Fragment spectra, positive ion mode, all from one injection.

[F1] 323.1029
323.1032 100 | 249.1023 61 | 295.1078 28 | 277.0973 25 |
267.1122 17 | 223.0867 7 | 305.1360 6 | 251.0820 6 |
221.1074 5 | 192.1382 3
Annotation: Composition C18H15N2O4+; not identified further. Retention time: 2.4 min.
Peak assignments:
  221.1074 C15H13N2+ loss of C3H2O4
  223.0867 C14H11N2O+ loss of C4H4O3
  249.1023 C16H13N2O+ loss of C2H2O3
  251.0820 C15H11N2O2+ loss of C3H4O2
  267.1122 C16H15N2O2+ loss of C2O2
  277.0973 C17H13N2O2+ loss of CH2O2
  295.1078 C17H15N2O3+ loss of CO
  323.1032 C18H15N2O4+ (precursor)

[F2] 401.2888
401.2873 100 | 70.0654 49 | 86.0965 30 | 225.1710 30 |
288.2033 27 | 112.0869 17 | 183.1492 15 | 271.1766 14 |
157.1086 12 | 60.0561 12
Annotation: Likely formula C18H36N6O4 ([M+H]+, ion C18H37N6O4+). Class: Polypeptides. Retention time: 2.4 min.
Chance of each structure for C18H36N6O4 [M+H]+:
  8% Arg-Ile-Ile, CCC(C)C(NC(=O)C(NC(=O)C(N)CCCN=C(N)N)C(C)CC)C(=O)O
  4% Arg-Ile-Leu, CCC(C)C(NC(=O)C(N)CCCN=C(N)N)C(=O)NC(CC(C)C)C(=O)O
  4% Arg-Leu-Ile, CCC(C)C(NC(=O)C(CC(C)C)NC(=O)C(N)CCCN=C(N)N)C(=O)O
  84% not listed
Peak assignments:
  70.0654 C4H8N+
  86.0965 C5H12N+
  112.0869 C5H10N3+
  157.1086 C6H13N4O+
  183.1492 C10H19N2O+
  225.1710 C11H21N4O+ loss of C7H16N2O3
  271.1766 C12H23N4O3+ loss of C6H14N2O
  288.2033 C12H26N5O3+ loss of C6H11NO
  401.2873 C18H37N6O4+ (precursor)

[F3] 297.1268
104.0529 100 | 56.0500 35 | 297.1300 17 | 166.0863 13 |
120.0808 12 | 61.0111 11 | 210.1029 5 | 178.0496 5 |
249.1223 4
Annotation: Tentative: H-Met-Phe-OH (C14H20N2O3S, [M+H]+), CSCCC(N)C(=O)NC(Cc1ccccc1)C(=O)O, or a close isomer. (Carboxylic acids and derivatives). Retention time: 2.5 min.
Peak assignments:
  56.0500 C3H6N+
  61.0111 C2H5S+
  104.0529 C4H10NS+ loss of C10H11NO3
  120.0808 C8H10N+ loss of C6H11NO3S
  166.0863 C9H12NO2+ loss of C5H9NOS
  297.1300 C14H21N2O3S+ (precursor)

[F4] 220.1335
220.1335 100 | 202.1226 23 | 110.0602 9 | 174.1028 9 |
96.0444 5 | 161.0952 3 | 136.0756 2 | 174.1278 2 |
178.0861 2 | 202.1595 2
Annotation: Composition C13H18NO2+; not identified further. Retention time: 2.5 min.
Peak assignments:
  96.0444 C5H6NO+ loss of C8H12O
  110.0602 C6H8NO+ loss of C7H10O
  136.0756 C8H10NO+ loss of C5H8O
  161.0952 C11H13O+ loss of C2H5NO
  174.1278 C12H16N+ loss of CH2O2
  178.0861 C10H12NO2+ loss of C3H6
  202.1226 C13H16NO+ loss of H2O
  220.1335 C13H18NO2+ (precursor)

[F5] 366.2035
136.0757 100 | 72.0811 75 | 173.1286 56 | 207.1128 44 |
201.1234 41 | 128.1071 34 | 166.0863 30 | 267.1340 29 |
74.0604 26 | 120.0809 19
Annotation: Likely formula C18H27N3O5 ([M+H]+, ion C18H28N3O5+). Class: Polypeptides. Retention time: 2.6 min.
Chance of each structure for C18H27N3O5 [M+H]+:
  48% Val-Thr-Phe, CC(C)C(N)C(=O)NC(C(=O)NC(Cc1ccccc1)C(=O)O)C(C)O
  4% Thr-Val-Phe, CC(C)C(NC(=O)C(N)C(C)O)C(=O)NC(Cc1ccccc1)C(=O)O
  48% not listed
Peak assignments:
  72.0811 C4H10N+
  74.0604 C3H8NO+
  120.0809 C8H10N+
  128.1071 C7H14NO+
  136.0757 C8H10NO+
  166.0863 C9H12NO2+
  201.1234 C9H17N2O3+ loss of C9H11NO2
  207.1128 C11H15N2O2+ loss of C7H13NO3
  267.1340 C13H19N2O4+ loss of C5H9NO

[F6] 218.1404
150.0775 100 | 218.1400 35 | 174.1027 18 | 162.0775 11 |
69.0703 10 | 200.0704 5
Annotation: Likely formula C11H15N5 ([M+H]+, ion C11H16N5+). Retention time: 2.6 min.
Chance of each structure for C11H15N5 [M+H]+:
  26% 7-methyl-N-(3-methylbut-2-enyl)purin-6-amine, CC(C)=CCNc1ncnc2ncn(C)c12
  23% 9-methyl-N-(3-methylbut-2-enyl)purin-6-amine, CC(C)=CCNc1ncnc2c1ncn2C
  51% not listed
Peak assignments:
  69.0703 C5H9+ loss of C6H7N5
  150.0775 C6H8N5+ loss of C5H8
  162.0775 C7H8N5+ loss of C4H8
  174.1027 C10H12N3+ loss of CH4N2
  218.1400 C11H16N5+ (precursor)

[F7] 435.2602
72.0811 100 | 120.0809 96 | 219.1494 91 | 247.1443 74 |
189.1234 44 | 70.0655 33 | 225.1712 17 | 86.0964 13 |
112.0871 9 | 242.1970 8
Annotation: Likely formula C22H34N4O5 ([M+H]+, ion C22H35N4O5+). Class: Polypeptides. Retention time: 2.6 min.
Peak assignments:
  70.0655 C4H8N+
  72.0811 C4H10N+
  86.0964 C5H12N+
  112.0871 C5H10N3+
  120.0809 C8H10N+
  189.1234 C8H17N2O3+
  219.1494 C13H19N2O+
  225.1712 C11H21N4O+
  247.1443 C14H19N2O2+ loss of C8H16N2O3

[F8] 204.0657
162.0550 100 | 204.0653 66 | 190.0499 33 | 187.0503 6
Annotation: Likely formula C11H9NO3 ([M+H]+, ion C11H10NO3+). Class: Quinolines and derivatives. Retention time: 2.7 min.
Peak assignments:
  162.0550 C9H8NO2+ loss of C2H2O
  190.0499 C10H8NO3+ loss of CH2
  204.0653 C11H10NO3+ (precursor)

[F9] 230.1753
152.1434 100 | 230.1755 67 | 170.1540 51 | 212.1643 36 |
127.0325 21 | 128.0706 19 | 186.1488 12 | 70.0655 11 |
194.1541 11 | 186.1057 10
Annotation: Likely formula C12H23NO3 ([M+H]+, ion C12H24NO3+). Retention time: 2.7 min.
Peak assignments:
  70.0655 C4H8N+ loss of C8H16O3
  128.0706 C6H10NO2+ loss of C6H14O
  152.1434 C10H18N+ loss of C2H6O3
  170.1540 C10H20NO+ loss of C2H4O2
  186.1488 C10H20NO2+ loss of C2H4O
  194.1541 C12H20NO+ loss of 2 H2O
  212.1643 C12H22NO2+ loss of H2O
  230.1755 C12H24NO3+ (precursor)

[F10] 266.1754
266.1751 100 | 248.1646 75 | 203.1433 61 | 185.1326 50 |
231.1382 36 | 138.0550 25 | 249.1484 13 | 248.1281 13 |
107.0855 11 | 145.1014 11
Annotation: Composition C15H24NO3+; not identified further. Retention time: 2.8 min.
Peak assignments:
  107.0855 C8H11+ loss of C7H13NO3
  138.0550 C7H8NO2+ loss of C8H16O
  185.1326 C14H17+ loss of CH7NO3
  203.1433 C14H19O+ loss of CH5NO2
  231.1382 C15H19O2+ loss of H2O + NH3
  248.1646 C15H22NO2+ loss of H2O
  249.1484 C15H21O3+ loss of NH3
  266.1751 C15H24NO3+ (precursor)

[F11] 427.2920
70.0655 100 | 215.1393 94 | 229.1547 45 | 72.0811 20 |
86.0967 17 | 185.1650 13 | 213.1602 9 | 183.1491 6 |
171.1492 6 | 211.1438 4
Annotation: Likely formula C21H38N4O5 ([M+H]+, ion C21H39N4O5+). Class: Polypeptides. Retention time: 2.8 min.
Chance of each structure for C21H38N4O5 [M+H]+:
  15% CC(C)CC(NC(=O)C(N)C(C)C)C(=O)N1CCCC1C(=O)NC(C(=O)O)C(C)C
  7% CCC(C)C(NC(=O)C(N)C(C)C)C(=O)N1CCCC1C(=O)NC(C(=O)O)C(C)C (in silico)
  78% not listed
Peak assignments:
  70.0655 C4H8N+
  72.0811 C4H10N+
  86.0967 C5H12N+
  171.1492 C9H19N2O+
  183.1491 C10H19N2O+
  185.1650 C10H21N2O+
  211.1438 C11H19N2O2+
  213.1602 C11H21N2O2+
  215.1393 C10H19N2O3+
  229.1547 C11H21N2O3+ loss of C10H18N2O2

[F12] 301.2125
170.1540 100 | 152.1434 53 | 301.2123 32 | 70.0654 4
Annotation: Composition C15H29N2O4+; not identified further. Retention time: 2.8 min.
Peak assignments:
  70.0654 C4H8N+
  152.1434 C10H18N+ loss of C5H11NO4
  170.1540 C10H20NO+ loss of C5H9NO3
  301.2123 C15H29N2O4+ (precursor)

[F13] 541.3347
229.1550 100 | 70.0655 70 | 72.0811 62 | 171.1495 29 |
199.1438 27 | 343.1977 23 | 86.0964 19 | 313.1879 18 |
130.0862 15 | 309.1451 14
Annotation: Likely formula C25H44N6O7 ([M+H]+, ion C25H45N6O7+). Retention time: 2.8 min.
Peak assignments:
  70.0655 C4H8N+
  72.0811 C4H10N+
  86.0964 C5H12N+
  130.0862 C6H12NO2+
  171.1495 C9H19N2O+
  199.1438 C10H19N2O2+
  229.1550 C11H21N2O3+
  309.1451 C15H21N2O5+
  313.1879 C14H25N4O4+
  343.1977 C15H27N4O5+ loss of C10H18N2O2

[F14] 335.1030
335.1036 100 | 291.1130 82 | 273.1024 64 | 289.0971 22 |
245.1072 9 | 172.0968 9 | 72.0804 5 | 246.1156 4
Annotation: Likely formula C19H14N2O4 ([M+H]+, ion C19H15N2O4+). Retention time: 2.9 min.
Chance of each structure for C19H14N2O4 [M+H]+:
  6% CC1(O)C(=O)OCc2c1cc1n(c2=O)Cc2cc3ccccc3nc2-1
  4% O=C1CC(O)c2cc3n(c(=O)c2CO1)Cc1cc2ccccc2nc1-3
  90% not listed
Peak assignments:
  245.1072 C17H13N2+ loss of C2H2O4
  273.1024 C18H13N2O+ loss of CH2O3
  289.0971 C18H13N2O2+ loss of CH2O2
  291.1130 C18H15N2O2+ loss of CO2
  335.1036 C19H15N2O4+ (precursor)

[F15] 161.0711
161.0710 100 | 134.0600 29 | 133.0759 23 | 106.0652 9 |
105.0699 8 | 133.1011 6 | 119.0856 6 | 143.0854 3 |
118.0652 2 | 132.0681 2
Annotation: Likely formula C9H8N2O ([M+H]+, ion C9H9N2O+). Retention time: 2.9 min.
Peak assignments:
  105.0699 C8H9+ loss of CN2O
  106.0652 C7H8N+ loss of C2HNO
  118.0652 C8H8N+ loss of HNCO
  133.0759 C8H9N2+ loss of CO
  134.0600 C8H8NO+ loss of HCN
  161.0710 C9H9N2O+ (precursor)

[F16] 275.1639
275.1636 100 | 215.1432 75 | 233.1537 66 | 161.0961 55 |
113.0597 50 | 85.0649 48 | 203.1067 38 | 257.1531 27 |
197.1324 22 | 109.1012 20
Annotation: Composition C17H23O3+; not identified further. Retention time: 2.9 min.
Peak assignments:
  85.0649 C5H9O+ loss of C12H14O2
  109.1012 C8H13+ loss of C9H10O3
  113.0597 C6H9O2+ loss of C11H14O
  161.0961 C11H13O+ loss of C6H10O2
  197.1324 C15H17+ loss of C2H6O3
  203.1067 C13H15O2+ loss of C4H8O
  215.1432 C15H19O+ loss of C2H4O2
  233.1537 C15H21O2+ loss of C2H2O
  257.1531 C17H21O2+ loss of H2O
  275.1636 C17H23O3+ (precursor)

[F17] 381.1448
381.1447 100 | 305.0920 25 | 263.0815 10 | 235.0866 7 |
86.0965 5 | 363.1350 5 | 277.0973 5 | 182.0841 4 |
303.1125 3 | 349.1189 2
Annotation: Likely formula C21H20N2O5 ([M+H]+, ion C21H21N2O5+). Retention time: 2.9 min.
Peak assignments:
  86.0965 C5H12N+
  182.0841 C12H10N2+•
  235.0866 C15H11N2O+ loss of C6H10O4
  263.0815 C16H11N2O2+ loss of C5H10O3
  277.0973 C17H13N2O2+ loss of C4H8O3
  303.1125 C19H15N2O2+ loss of C2H6O3
  305.0920 C18H13N2O3+ loss of C3H8O2
  349.1189 C20H17N2O4+ loss of CH4O
  363.1350 C21H19N2O4+ loss of H2O
  381.1447 C21H21N2O5+ (precursor)

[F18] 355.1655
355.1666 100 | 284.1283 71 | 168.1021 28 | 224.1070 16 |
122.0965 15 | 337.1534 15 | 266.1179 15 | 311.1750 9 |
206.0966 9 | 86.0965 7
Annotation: Best ion formula, uncertain: C20H23N2O4+. Retention time: 2.9 min.
Peak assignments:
  86.0965 C5H12N+
  122.0965 C8H12N+
  168.1021 C9H14NO2+ loss of C11H9NO2
  206.0966 C15H12N+ loss of C5H11NO4
  224.1070 C15H14NO+ loss of C5H9NO3
  266.1179 C17H16NO2+ loss of C3H7NO2
  284.1283 C17H18NO3+ loss of C3H5NO
  311.1750 C19H23N2O2+ loss of CO2
  355.1666 C20H23N2O4+ (precursor)

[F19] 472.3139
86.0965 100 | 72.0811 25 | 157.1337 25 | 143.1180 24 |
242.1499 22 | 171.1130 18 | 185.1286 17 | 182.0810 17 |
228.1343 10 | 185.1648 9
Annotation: Likely formula C22H41N5O6 ([M+H]+, ion C22H42N5O6+). Retention time: 3.0 min.
Peak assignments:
  72.0811 C4H10N+
  86.0965 C5H12N+
  143.1180 C7H15N2O+
  157.1337 C8H17N2O+
  171.1130 C8H15N2O2+
  182.0810 C9H12NO3+
  185.1286 C9H17N2O2+
  185.1648 C10H21N2O+
  228.1343 C10H18N3O3+
  242.1499 C11H20N3O3+

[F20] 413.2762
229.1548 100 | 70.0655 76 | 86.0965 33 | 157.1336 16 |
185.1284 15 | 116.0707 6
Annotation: Likely formula C20H36N4O5 ([M+H]+, ion C20H37N4O5+). Class: Polypeptides. Retention time: 3.0 min.
Peak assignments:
  70.0655 C4H8N+
  86.0965 C5H12N+
  116.0707 C5H10NO2+
  157.1336 C8H17N2O+
  185.1284 C9H17N2O2+
  229.1548 C11H21N2O3+ loss of C9H16N2O2

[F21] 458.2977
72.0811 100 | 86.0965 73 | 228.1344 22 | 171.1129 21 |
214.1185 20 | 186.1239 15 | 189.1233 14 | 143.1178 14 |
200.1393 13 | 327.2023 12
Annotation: Likely formula C21H39N5O6 ([M+H]+, ion C21H40N5O6+). Class: Polypeptides. Retention time: 3.0 min.
Peak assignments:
  72.0811 C4H10N+
  86.0965 C5H12N+
  143.1178 C7H15N2O+
  171.1129 C8H15N2O2+
  186.1239 C8H16N3O2+
  189.1233 C8H17N2O3+
  200.1393 C9H18N3O2+
  214.1185 C9H16N3O3+
  228.1344 C10H18N3O3+
  327.2023 C15H27N4O4+ loss of C6H13NO2

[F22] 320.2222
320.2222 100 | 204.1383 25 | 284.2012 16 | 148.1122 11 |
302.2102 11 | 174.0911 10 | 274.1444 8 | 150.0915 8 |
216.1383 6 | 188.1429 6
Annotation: Likely formula C19H29NO3 ([M+H]+, ion C19H30NO3+). Retention time: 3.1 min.
Peak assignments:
  148.1122 C10H14N+ loss of C9H16O3
  150.0915 C9H12NO+ loss of C10H18O2
  174.0911 C11H12NO+ loss of C8H18O2
  188.1429 C13H18N+ loss of C6H12O3
  204.1383 C13H18NO+ loss of C6H12O2
  216.1383 C14H18NO+ loss of C5H12O2
  284.2012 C19H26NO+ loss of 2 H2O
  320.2222 C19H30NO3+ (precursor)

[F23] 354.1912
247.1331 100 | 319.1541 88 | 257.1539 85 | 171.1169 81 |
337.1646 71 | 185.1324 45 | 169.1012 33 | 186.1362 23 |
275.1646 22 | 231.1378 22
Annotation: Composition C18H28NO6+; not identified further. Retention time: 3.1 min.
Peak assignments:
  169.1012 C13H13+ loss of C5H15NO6
  171.1169 C13H15+ loss of C5H13NO6
  185.1324 C14H17+ loss of C4H11NO6
  231.1378 C15H19O2+ loss of C3H9NO4
  247.1331 C15H19O3+ loss of C3H9NO3
  257.1539 C17H21O2+ loss of CH7NO4
  275.1646 C17H23O3+ loss of CH5NO3
  319.1541 C18H23O5+ loss of H2O + NH3
  337.1646 C18H25O6+ loss of NH3

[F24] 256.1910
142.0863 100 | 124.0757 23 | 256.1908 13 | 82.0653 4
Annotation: Composition C14H26NO3+; not identified further. Retention time: 3.1 min.
Peak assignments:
  82.0653 C5H8N+ loss of C9H18O3
  124.0757 C7H10NO+ loss of C7H16O2
  142.0863 C7H12NO2+ loss of C7H14O
  256.1908 C14H26NO3+ (precursor)

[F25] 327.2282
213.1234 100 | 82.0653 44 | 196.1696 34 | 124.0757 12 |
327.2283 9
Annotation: Best ion formula, uncertain: C17H31N2O4+. This ion alone may not settle the call. Retention time: 3.2 min.
Peak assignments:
  82.0653 C5H8N+
  124.0757 C7H10NO+
  196.1696 C12H22NO+ loss of C5H9NO3
  213.1234 C10H17N2O3+ loss of C7H14O
  327.2283 C17H31N2O4+ (precursor)

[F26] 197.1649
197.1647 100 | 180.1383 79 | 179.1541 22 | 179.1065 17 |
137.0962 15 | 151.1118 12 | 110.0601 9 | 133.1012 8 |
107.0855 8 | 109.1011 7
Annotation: Best ion formula, uncertain: C11H21N2O+. Retention time: 3.2 min.
Peak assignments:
  107.0855 C8H11+ loss of C3H10N2O
  109.1011 C8H13+ loss of C3H8N2O
  110.0601 C6H8NO+ loss of C5H13N
  137.0962 C9H13O+ loss of C2H8N2
  151.1118 C10H15O+ loss of CH6N2
  179.1541 C11H19N2+ loss of H2O
  180.1383 C11H18NO+ loss of NH3
  197.1647 C11H21N2O+ (precursor)

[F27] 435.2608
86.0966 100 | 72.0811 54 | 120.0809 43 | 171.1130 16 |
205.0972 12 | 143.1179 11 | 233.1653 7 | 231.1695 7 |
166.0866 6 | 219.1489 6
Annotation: Likely formula C22H34N4O5 ([M+H]+, ion C22H35N4O5+). Class: Polypeptides. Retention time: 3.2 min.
Chance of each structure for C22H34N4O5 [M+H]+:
  14% CC(C)CC(NC(=O)CNC(=O)C(N)C(C)C)C(=O)NC(Cc1ccccc1)C(=O)O (in silico)
  86% not listed
Peak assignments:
  72.0811 C4H10N+
  86.0966 C5H12N+
  120.0809 C8H10N+
  143.1179 C7H15N2O+
  166.0866 C9H12NO2+
  171.1130 C8H15N2O2+
  205.0972 C11H13N2O2+
  219.1489 C13H19N2O+
  231.1695 C11H23N2O3+
  233.1653 C14H21N2O+

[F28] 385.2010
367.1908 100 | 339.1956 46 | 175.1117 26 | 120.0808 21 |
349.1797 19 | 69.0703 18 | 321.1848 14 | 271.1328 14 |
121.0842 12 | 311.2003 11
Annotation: The ion is best explained as C23H29O5+. Retention time: 3.2 min.
Peak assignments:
  69.0703 C5H9+
  175.1117 C12H15O+
  271.1328 C17H19O3+ loss of C6H10O2
  311.2003 C21H27O2+ loss of C2H2O3
  321.1848 C22H25O2+ loss of CH2O2 + H2O
  339.1956 C22H27O3+ loss of CH2O2
  349.1797 C23H25O3+ loss of 2 H2O
  367.1908 C23H27O4+ loss of H2O

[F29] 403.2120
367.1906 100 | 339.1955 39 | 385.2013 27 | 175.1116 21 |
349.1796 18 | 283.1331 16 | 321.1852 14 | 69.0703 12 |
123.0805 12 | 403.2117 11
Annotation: Composition C23H31O6+; not identified further. Retention time: 3.2 min.
Peak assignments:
  69.0703 C5H9+
  123.0805 C8H11O+
  175.1116 C12H15O+
  283.1331 C18H19O3+ loss of C5H12O3
  321.1852 C22H25O2+ loss of CH6O4
  339.1955 C22H27O3+ loss of CH2O2 + H2O
  349.1796 C23H25O3+ loss of 3 H2O
  367.1906 C23H27O4+ loss of 2 H2O
  385.2013 C23H29O5+ loss of H2O
  403.2117 C23H31O6+ (precursor)

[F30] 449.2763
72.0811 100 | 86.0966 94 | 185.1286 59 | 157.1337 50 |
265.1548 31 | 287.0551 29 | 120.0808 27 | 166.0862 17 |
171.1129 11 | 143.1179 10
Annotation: Likely formula C23H36N4O5 ([M+H]+, ion C23H37N4O5+). Class: Polypeptides. Retention time: 3.3 min.
Peak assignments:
  72.0811 C4H10N+
  86.0966 C5H12N+
  120.0808 C8H10N+
  143.1179 C7H15N2O+
  157.1337 C8H17N2O+
  166.0862 C9H12NO2+
  171.1129 C8H15N2O2+
  185.1286 C9H17N2O2+
  265.1548 C14H21N2O3+ loss of C9H16N2O2

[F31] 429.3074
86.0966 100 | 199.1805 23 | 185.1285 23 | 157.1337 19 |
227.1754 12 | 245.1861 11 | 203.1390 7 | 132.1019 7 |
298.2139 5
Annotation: Likely formula C21H40N4O5 ([M+H]+, ion C21H41N4O5+). Class: Polypeptides. Retention time: 3.3 min.
Peak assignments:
  86.0966 C5H12N+
  132.1019 C6H14NO2+
  157.1337 C8H17N2O+
  185.1285 C9H17N2O2+
  199.1805 C11H23N2O+
  203.1390 C9H19N2O3+
  227.1754 C12H23N2O2+
  245.1861 C12H25N2O3+ loss of C9H16N2O2

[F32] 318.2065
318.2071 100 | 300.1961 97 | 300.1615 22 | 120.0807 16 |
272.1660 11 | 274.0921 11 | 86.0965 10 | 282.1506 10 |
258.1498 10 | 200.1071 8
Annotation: Composition C19H28NO3+; not identified further. Retention time: 3.3 min.
Peak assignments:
  86.0965 C5H12N+
  120.0807 C8H10N+ loss of C11H18O3
  200.1071 C13H14NO+ loss of C6H14O2
  258.1498 C16H20NO2+ loss of C3H8O
  300.1961 C19H26NO2+ loss of H2O
  318.2071 C19H28NO3+ (precursor)

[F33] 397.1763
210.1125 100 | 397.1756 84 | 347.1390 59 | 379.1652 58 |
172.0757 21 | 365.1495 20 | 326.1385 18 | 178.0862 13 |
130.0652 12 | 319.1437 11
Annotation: Likely formula C22H24N2O5 ([M+H]+, ion C22H25N2O5+). Retention time: 3.4 min.
Peak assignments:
  130.0652 C9H8N+
  172.0757 C11H10NO+
  178.0862 C10H12NO2+
  210.1125 C11H16NO3+ loss of C11H9NO2
  319.1437 C20H19N2O2+ loss of C2H6O3
  326.1385 C19H20NO4+ loss of C3H5NO
  347.1390 C21H19N2O3+ loss of CH6O2
  365.1495 C21H21N2O4+ loss of CH4O
  379.1652 C22H23N2O4+ loss of H2O
  397.1756 C22H25N2O5+ (precursor)

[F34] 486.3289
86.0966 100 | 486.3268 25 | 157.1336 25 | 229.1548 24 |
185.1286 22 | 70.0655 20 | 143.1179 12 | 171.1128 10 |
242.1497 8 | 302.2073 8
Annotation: Likely formula C23H43N5O6 ([M+H]+, ion C23H44N5O6+). Retention time: 3.4 min.
Peak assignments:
  70.0655 C4H8N+
  86.0966 C5H12N+
  143.1179 C7H15N2O+
  157.1336 C8H17N2O+
  171.1128 C8H15N2O2+
  185.1286 C9H17N2O2+
  229.1548 C11H21N2O3+
  242.1497 C11H20N3O3+
  302.2073 C14H28N3O4+ loss of C9H16N2O2
  486.3268 C23H44N5O6+ (precursor)

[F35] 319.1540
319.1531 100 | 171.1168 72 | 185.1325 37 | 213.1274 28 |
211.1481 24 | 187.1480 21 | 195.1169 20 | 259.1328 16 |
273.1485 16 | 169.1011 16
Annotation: Likely formula C18H22O5 ([M+H]+, ion C18H23O5+). Retention time: 3.4 min.
Peak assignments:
  169.1011 C13H13+ loss of C5H10O5
  171.1168 C13H15+ loss of C5H8O5
  185.1325 C14H17+ loss of C4H6O5
  187.1480 C14H19+ loss of C4H4O5
  195.1169 C15H15+ loss of C3H8O5
  211.1481 C16H19+ loss of C2H4O5
  213.1274 C15H17O+ loss of C3H6O4
  259.1328 C16H19O3+ loss of C2H4O2
  273.1485 C17H21O3+ loss of CH2O2
  319.1531 C18H23O5+ (precursor)

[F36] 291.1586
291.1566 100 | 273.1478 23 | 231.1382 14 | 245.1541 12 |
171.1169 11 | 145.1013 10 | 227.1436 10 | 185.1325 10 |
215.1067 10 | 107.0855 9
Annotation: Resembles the [M+H-H2O]+ spectrum of artemisinin (CC1CCC2C(C)C(=O)OC3OC4(C)CCC1C32OO4, m/z 265.1434); the precursor differs by +C2H2. That gives C17H23O4+. Treat the relationship as a lead only. Retention time: 3.5 min.
Peak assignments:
  107.0855 C8H11+ loss of C9H12O4
  171.1169 C13H15+ loss of C4H8O4
  185.1325 C14H17+ loss of C3H6O4
  215.1067 C14H15O2+ loss of C3H8O2
  227.1436 C16H19O+ loss of CH2O2 + H2O
  231.1382 C15H19O2+ loss of C2H4O2
  245.1541 C16H21O2+ loss of CH2O2
  273.1478 C17H21O3+ loss of H2O
  291.1566 C17H23O4+ (precursor)

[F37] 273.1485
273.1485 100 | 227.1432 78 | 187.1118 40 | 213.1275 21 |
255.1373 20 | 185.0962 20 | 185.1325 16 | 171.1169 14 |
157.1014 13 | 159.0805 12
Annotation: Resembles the [M+H-2H2O]+ spectrum of artemisinin (CC1CCC2C(C)C(=O)OC3OC4(C)CCC1C32OO4, m/z 247.1329); the precursor differs by +C2H2. That gives C17H21O3+. The scaffold is a hypothesis. May be an in-source fragment of F35. Retention time: 3.5 min.
Peak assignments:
  157.1014 C12H13+ loss of C5H8O3
  159.0805 C11H11O+ loss of C6H10O2
  171.1169 C13H15+ loss of C4H6O3
  185.0962 C13H13O+ loss of C4H8O2
  185.1325 C14H17+ loss of C3H4O3
  187.1118 C13H15O+ loss of C4H6O2
  213.1275 C15H17O+ loss of C2H4O2
  227.1432 C16H19O+ loss of CH2O2
  255.1373 C17H19O2+ loss of H2O
  273.1485 C17H21O3+ (precursor)

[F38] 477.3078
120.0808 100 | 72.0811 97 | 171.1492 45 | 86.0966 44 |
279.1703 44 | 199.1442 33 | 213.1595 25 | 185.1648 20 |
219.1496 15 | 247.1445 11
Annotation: Likely formula C25H40N4O5 ([M+H]+, ion C25H41N4O5+). Class: Polypeptides. Retention time: 3.5 min.
Chance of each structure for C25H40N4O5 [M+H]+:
  17% CC(C)CC(NC(=O)C(NC(=O)C(N)C(C)C)C(C)C)C(=O)NC(Cc1ccccc1)C(=O)O (in silico)
  83% not listed
Peak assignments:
  72.0811 C4H10N+
  86.0966 C5H12N+
  120.0808 C8H10N+
  171.1492 C9H19N2O+
  185.1648 C10H21N2O+
  199.1442 C10H19N2O2+
  213.1595 C11H21N2O2+
  219.1496 C13H19N2O+
  247.1445 C14H19N2O2+
  279.1703 C15H23N2O3+ loss of C10H18N2O2

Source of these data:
Source given for the study: environmental samples
Mass spectrometer: Q Exactive
Sample: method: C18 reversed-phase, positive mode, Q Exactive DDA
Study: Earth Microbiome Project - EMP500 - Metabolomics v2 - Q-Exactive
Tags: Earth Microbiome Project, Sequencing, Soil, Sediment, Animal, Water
